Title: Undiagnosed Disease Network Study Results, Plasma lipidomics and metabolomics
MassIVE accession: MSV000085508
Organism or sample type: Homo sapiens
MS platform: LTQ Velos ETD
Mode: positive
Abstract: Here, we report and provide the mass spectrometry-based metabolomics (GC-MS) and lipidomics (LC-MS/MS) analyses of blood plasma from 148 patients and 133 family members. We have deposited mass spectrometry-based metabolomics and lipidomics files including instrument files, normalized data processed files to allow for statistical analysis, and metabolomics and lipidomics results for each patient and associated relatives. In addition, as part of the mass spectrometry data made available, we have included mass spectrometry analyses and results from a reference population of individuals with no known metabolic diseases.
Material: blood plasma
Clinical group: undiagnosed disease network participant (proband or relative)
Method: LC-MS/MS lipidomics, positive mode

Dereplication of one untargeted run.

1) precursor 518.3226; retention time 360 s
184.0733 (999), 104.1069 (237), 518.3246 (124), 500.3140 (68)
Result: Lipid: LPC 18:3 (C26H48NO7P, [M+H]+).
Peaks: 104.1069 = C5H14NO+ | 184.0733 = C5H15NO4P+ | 500.3140 = C26H47NO6P+ (loss of H2O) | 518.3246 = precursor

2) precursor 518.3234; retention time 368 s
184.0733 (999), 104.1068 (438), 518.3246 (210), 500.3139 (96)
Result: LPC 18:3, C26H48NO7P, [M+H]+; lysophosphatidylcholine by its class-specific fragments.
Peaks: 104.1068 = C5H14NO+ | 184.0733 = C5H15NO4P+ | 500.3139 = C26H47NO6P+ (loss of H2O) | 518.3246 = precursor

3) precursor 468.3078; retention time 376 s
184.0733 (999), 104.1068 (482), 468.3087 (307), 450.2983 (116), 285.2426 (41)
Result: Fragments are those of a lysophosphatidylcholine. Mass fits LPC 14:0, C22H46NO7P, as [M+H]+.
Peaks: 104.1068 = C5H14NO+ | 184.0733 = C5H15NO4P+ | 285.2426 = C17H33O3+ | 450.2983 = C22H45NO6P+ (loss of H2O) | 468.3087 = precursor

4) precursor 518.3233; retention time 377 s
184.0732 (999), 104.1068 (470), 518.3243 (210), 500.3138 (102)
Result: Lipid: LPC 18:3 (C26H48NO7P, [M+H]+).
Peaks: 104.1068 = C5H14NO+ | 184.0732 = C5H15NO4P+ | 500.3138 = C26H47NO6P+ (loss of H2O) | 518.3243 = precursor

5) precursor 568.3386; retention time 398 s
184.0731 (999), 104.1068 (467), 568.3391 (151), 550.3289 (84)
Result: Fragments are those of a lysophosphatidylcholine. Mass fits LPC 22:6, C30H50NO7P, as [M+H]+. The chain is known only by its carbons and double bonds.
Peaks: 104.1068 = C5H14NO+ | 184.0731 = C5H15NO4P+ | 550.3289 = C30H49NO6P+ (loss of H2O) | 568.3391 = precursor

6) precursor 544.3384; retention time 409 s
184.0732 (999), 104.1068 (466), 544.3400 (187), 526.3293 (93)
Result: LPC 20:4, C28H50NO7P, [M+H]+; lysophosphatidylcholine by its class-specific fragments. The chain is known only by its carbons and double bonds.
Peaks: 104.1068 = C5H14NO+ | 184.0732 = C5H15NO4P+ | 526.3293 = C28H49NO6P+ (loss of H2O) | 544.3400 = precursor

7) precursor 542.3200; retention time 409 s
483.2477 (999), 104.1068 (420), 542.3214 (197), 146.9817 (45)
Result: Ion C26H50NNaO7P+, likely [M+Na]+ of C26H50NO7P; structure open.
Peaks: 104.1068 = C5H14NO+ | 146.9817 = C2H5NaO4P+ | 483.2477 = C23H41NaO7P+ (loss of C3H9N) | 542.3214 = precursor

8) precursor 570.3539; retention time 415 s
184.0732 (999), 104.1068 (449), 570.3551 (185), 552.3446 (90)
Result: LPC 22:5, C30H52NO7P, [M+H]+; lysophosphatidylcholine by its class-specific fragments.
Peaks: 104.1068 = C5H14NO+ | 184.0732 = C5H15NO4P+ | 552.3446 = C30H51NO6P+ (loss of H2O) | 570.3551 = precursor

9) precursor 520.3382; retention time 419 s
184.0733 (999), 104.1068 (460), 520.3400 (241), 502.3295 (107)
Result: Lipid: LPC 18:2 (C26H50NO7P, [M+H]+).
Peaks: 104.1068 = C5H14NO+ | 184.0733 = C5H15NO4P+ | 502.3295 = C26H49NO6P+ (loss of H2O) | 520.3400 = precursor

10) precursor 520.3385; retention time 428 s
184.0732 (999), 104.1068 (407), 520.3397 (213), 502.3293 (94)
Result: [M+H]+ of LPC 18:2, C26H50NO7P (rule-based lipid annotation).
Peaks: 104.1068 = C5H14NO+ | 184.0732 = C5H15NO4P+ | 502.3293 = C26H49NO6P+ (loss of H2O) | 520.3397 = precursor

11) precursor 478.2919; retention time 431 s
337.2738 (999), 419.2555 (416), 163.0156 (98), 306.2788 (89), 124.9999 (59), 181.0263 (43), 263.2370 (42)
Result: Lipid: LPE 18:2 (C23H44NO7P, [M+H]+).
Peaks: 163.0156 = C5H8O4P+ | 181.0263 = C5H10O5P+ | 263.2370 = C18H31O+ | 306.2788 = C20H36NO+ | 337.2738 = C21H37O3+ | 419.2555 = C21H40O6P+ (loss of C2H5NO)

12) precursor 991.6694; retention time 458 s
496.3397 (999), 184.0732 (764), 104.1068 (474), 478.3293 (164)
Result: Composition C48H101N2O14P2+; not identified further. Class: Glycerophospholipids.
Peaks: 104.1068 = C5H14NO+ | 184.0732 = C5H15NO4P+

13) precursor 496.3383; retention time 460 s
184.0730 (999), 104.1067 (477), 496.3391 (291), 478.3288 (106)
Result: Lipid: LPC 16:0 (C24H50NO7P, [M+H]+).
Peaks: 104.1067 = C5H14NO+ | 184.0730 = C5H15NO4P+ | 478.3288 = C24H49NO6P+ (loss of H2O) | 496.3391 = precursor

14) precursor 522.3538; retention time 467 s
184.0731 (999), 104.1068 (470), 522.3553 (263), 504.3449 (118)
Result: lysophosphatidylcholine; LPC 18:1; C26H52NO7P; [M+H]+.
Peaks: 104.1068 = C5H14NO+ | 184.0731 = C5H15NO4P+ | 504.3449 = C26H51NO6P+ (loss of H2O) | 522.3553 = precursor

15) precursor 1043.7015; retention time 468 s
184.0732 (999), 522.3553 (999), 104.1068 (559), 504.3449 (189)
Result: Composition C52H105N2O14P2+; not identified further. Class: Glycerophospholipids.
Peaks: 104.1068 = C5H14NO+ | 184.0732 = C5H15NO4P+

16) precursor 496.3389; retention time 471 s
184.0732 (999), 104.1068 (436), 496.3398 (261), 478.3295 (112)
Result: lysophosphatidylcholine; LPC 16:0; C24H50NO7P; [M+H]+.
Peaks: 104.1068 = C5H14NO+ | 184.0732 = C5H15NO4P+ | 478.3295 = C24H49NO6P+ (loss of H2O) | 496.3398 = precursor

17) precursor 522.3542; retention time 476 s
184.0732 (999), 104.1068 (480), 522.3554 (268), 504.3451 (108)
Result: Fragments are those of a lysophosphatidylcholine. Mass fits LPC 18:1, C26H52NO7P, as [M+H]+.
Peaks: 104.1068 = C5H14NO+ | 184.0732 = C5H15NO4P+ | 504.3451 = C26H51NO6P+ (loss of H2O) | 522.3554 = precursor

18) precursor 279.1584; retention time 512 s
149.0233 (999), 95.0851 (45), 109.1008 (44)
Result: [M+H]+ of C16H22O4. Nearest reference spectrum Dibutyl phthalate, CCCCOC(=O)c1ccccc1C(=O)OCCCC; the fit is partial, so an isomer is as likely. Compound class: Benzene and substituted derivatives.
Peaks: 95.0851 = C7H11+ | 109.1008 = C8H13+ | 149.0233 = C8H5O3+

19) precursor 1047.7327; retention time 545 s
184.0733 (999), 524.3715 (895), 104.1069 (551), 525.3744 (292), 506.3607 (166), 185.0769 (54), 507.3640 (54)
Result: Composition C52H109N2O14P2+; not identified further. Class: Glycerophospholipids.
Peaks: 104.1069 = C5H14NO+ | 184.0733 = C5H15NO4P+

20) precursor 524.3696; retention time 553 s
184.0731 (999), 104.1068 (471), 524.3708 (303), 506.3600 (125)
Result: lysophosphatidylcholine; LPC 18:0; C26H54NO7P; [M+H]+.
Peaks: 104.1068 = C5H14NO+ | 184.0731 = C5H15NO4P+ | 506.3600 = C26H53NO6P+ (loss of H2O) | 524.3708 = precursor

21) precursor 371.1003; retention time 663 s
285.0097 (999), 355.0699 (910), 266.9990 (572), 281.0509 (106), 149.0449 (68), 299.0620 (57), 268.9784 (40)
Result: Not annotated.

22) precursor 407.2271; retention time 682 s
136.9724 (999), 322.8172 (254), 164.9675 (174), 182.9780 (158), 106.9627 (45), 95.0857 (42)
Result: Ion C20H39O4S2+, likely [M+H]+ of C20H38O4S2; structure open.
Peaks: 95.0857 = C7H11+ | 106.9627 = C2H3OS2+ | 136.9724 = C3H5O2S2+ | 164.9675 = C4H5O3S2+ | 182.9780 = C4H7O4S2+
Structure candidates for C20H38O4S2 [M+H]+, most likely first: CCCCC(CC)COC(=O)CSSCC(=O)OCC(CC)CCCC (8%) | CC(C)CCCCCOC(=O)CSSCC(=O)OCCCCCC(C)C (5%) | CCCCCCCCCCCCCCCCOC(=O)CSSCC(=O)O (in silico) (4%) | CC(C)CCC(C)COC(=O)CSSCC(=O)OCC(C)CCC(C)C (3%) | CCCCC(CCC)OC(=O)CSSCC(=O)OC(CCC)CCCC (3%) | something else (77%)

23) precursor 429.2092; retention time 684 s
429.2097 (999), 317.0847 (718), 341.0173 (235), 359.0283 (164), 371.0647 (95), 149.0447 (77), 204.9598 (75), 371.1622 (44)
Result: Ion C20H38NaO4S2+, likely [M+Na]+ of C20H38O4S2; structure open. This ion alone may not settle the call.
Peaks: 149.0447 = C6H13S2+ | 204.9598 = C4H6NaO4S2+ | 317.0847 = C12H22NaO4S2+ | 429.2097 = precursor

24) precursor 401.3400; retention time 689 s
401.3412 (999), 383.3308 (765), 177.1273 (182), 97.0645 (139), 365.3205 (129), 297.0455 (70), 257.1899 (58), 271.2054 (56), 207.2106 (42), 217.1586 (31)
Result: [M+H]+ of C27H44O2. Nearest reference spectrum 7-alpha-hydroxy-4-cholesten-3-one, CC(C)CCCC(C)C1CCC2C3C(O)CC4=CC(=O)CCC4(C)C3CCC12C; the fit is partial, so an isomer is as likely.
Peaks: 97.0645 = C6H9O+ | 177.1273 = C12H17O+ | 207.2106 = C15H27+ | 217.1586 = C15H21O+ | 257.1899 = C18H25O+ | 271.2054 = C19H27O+ | 365.3205 = C27H41+ (loss of 2 H2O) | 383.3308 = C27H43O+ (loss of H2O) | 401.3412 = precursor

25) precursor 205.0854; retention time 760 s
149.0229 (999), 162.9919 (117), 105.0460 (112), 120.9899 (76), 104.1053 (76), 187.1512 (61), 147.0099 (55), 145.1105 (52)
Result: Composition C12H13O3+; not identified further.
Peaks: 149.0229 = C8H5O3+ (loss of C4H8)

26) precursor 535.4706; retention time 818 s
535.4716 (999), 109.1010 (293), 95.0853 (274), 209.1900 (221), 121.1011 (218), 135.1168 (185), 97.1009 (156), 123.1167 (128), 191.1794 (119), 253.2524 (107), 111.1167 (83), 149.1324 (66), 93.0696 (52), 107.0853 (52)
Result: Composition C34H63O4+; not identified further. Class: Glycerolipids.
Peaks: 93.0696 = C7H9+ | 95.0853 = C7H11+ | 97.1009 = C7H13+ | 107.0853 = C8H11+ | 109.1010 = C8H13+ | 111.1167 = C8H15+ | 121.1011 = C9H13+ | 123.1167 = C9H15+ | 135.1168 = C10H15+ | 149.1324 = C11H17+ | 191.1794 = C14H23+ | 209.1900 = C14H25O+ | 253.2524 = C17H33O+ | 535.4716 = precursor

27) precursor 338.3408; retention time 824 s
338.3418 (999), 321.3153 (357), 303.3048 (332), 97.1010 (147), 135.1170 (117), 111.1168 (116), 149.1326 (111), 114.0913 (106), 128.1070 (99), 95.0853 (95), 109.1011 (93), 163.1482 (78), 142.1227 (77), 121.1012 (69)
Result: Composition C22H44NO+; not identified further. Class: Fatty Acyls.
Peaks: 95.0853 = C7H11+ | 97.1010 = C7H13+ | 109.1011 = C8H13+ | 111.1168 = C8H15+ | 114.0913 = C6H12NO+ | 121.1012 = C9H13+ | 128.1070 = C7H14NO+ | 135.1170 = C10H15+ | 142.1227 = C8H16NO+ | 149.1326 = C11H17+ | 163.1482 = C12H19+ | 303.3048 = C22H39+ (loss of H2O + NH3) | 321.3153 = C22H41O+ (loss of NH3) | 338.3418 = precursor

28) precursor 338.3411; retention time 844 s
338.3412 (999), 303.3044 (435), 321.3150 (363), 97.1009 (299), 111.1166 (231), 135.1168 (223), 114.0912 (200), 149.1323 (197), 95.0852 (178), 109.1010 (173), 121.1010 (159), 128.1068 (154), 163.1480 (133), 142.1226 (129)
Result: Ion C22H44NO+, likely [M+H]+ of C22H43NO; structure open.
Peaks: 95.0852 = C7H11+ | 97.1009 = C7H13+ | 109.1010 = C8H13+ | 111.1166 = C8H15+ | 114.0912 = C6H12NO+ | 121.1010 = C9H13+ | 128.1068 = C7H14NO+ | 135.1168 = C10H15+ | 142.1226 = C8H16NO+ | 149.1323 = C11H17+ | 163.1480 = C12H19+ | 303.3044 = C22H39+ (loss of H2O + NH3) | 321.3150 = C22H41O+ (loss of NH3) | 338.3412 = precursor

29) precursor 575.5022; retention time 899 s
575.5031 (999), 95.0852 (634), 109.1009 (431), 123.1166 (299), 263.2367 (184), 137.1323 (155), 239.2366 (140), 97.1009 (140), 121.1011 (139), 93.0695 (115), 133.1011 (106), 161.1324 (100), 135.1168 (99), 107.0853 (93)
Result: Composition C37H67O4+; not identified further. Class: Glycerolipids.
Peaks: 93.0695 = C7H9+ | 95.0852 = C7H11+ | 97.1009 = C7H13+ | 107.0853 = C8H11+ | 109.1009 = C8H13+ | 121.1011 = C9H13+ | 123.1166 = C9H15+ | 133.1011 = C10H13+ | 135.1168 = C10H15+ | 137.1323 = C10H17+ | 161.1324 = C12H17+ | 239.2366 = C16H31O+ | 263.2367 = C18H31O+ | 575.5031 = precursor

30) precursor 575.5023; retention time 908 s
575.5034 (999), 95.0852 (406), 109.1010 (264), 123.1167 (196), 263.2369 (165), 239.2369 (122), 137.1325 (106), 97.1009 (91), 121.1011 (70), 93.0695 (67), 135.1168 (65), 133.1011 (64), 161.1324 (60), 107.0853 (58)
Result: Composition C37H67O4+; not identified further. Class: Glycerolipids.
Peaks: 93.0695 = C7H9+ | 95.0852 = C7H11+ | 97.1009 = C7H13+ | 107.0853 = C8H11+ | 109.1010 = C8H13+ | 121.1011 = C9H13+ | 123.1167 = C9H15+ | 133.1011 = C10H13+ | 135.1168 = C10H15+ | 137.1325 = C10H17+ | 161.1324 = C12H17+ | 239.2369 = C16H31O+ | 263.2369 = C18H31O+ | 575.5034 = precursor
